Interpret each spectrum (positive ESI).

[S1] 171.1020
79.055 8 C6H7+ loss of C3H8O3
80.057 3
81.070 18 C6H9+ loss of C3H6O3
93.071 3 C7H9+ loss of C2H6O3
107.087 20 C8H11+ loss of CH2O2 + H2O
111.082 3 C7H11O+ loss of C2H4O2
117.071 7
125.095 3
135.081 17 C9H11O+ loss of 2 H2O
145.170 2
149.888 2
150.014 2
153.091 100 C9H13O2+ loss of H2O
154.096 11
155.880 2
165.989 1
171.103 5 precursor
Best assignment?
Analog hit: Terrein | CCCC1CC(=O)C(=O)C1=O | [M+H]+ | delta +16.0313 | +CH4. (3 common, 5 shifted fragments) That gives C9H14O3 ([M+H]+). Treat the relationship as a lead only. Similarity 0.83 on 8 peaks. Observed at 108 s.

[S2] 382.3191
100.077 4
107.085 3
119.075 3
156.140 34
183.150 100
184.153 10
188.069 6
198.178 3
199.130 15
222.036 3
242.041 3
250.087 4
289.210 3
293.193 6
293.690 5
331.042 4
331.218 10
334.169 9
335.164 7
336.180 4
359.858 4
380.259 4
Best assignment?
Not annotated. Observed at 82 s.

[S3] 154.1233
95.085 6 C7H11+ loss of C2H5NO
105.047 6
107.051 7
127.081 7
131.974 5
137.097 33 C9H13O+ loss of NH3
143.040 3
148.028 4
154.124 100 precursor
Best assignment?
Composition C9H16NO+; not identified further. (p = 1.00). Observed at 33 s.

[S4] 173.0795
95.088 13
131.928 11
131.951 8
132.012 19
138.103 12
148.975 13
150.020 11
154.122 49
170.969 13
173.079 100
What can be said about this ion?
Not annotated. Observed at 99 s.

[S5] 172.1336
91.055 1 C7H7+ loss of C2H11NO2
93.071 1 C7H9+ loss of C2H9NO2
95.086 4 C7H11+ loss of C2H7NO2
109.102 2 C8H13+ loss of CH5NO2
110.097 1
119.086 3 C9H11+ loss of 2 H2O + NH3
137.097 16 C9H13O+ loss of H2O + NH3
138.100 1
154.123 40 C9H16NO+ loss of H2O
155.107 3 C9H15O2+ loss of NH3
155.127 2
172.133 100 precursor
Identity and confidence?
Putatively gabapentin (C9H17NO2, [M+H]+): OC(=O)CC1(CN)CCCCC1. Belongs to Organic acids and derivatives / Carboxylic acids and derivatives. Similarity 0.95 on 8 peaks. Observed at 32 s.

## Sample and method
Sample origin: Homo sapiens
Mass spectrometer: maXis
Preparation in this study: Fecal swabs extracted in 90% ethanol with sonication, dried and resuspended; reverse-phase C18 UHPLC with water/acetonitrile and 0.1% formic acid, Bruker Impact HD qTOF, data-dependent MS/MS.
Extract: 90% ethanol
Material: feces (swab extract)
Dataset: AMG 500 09202016
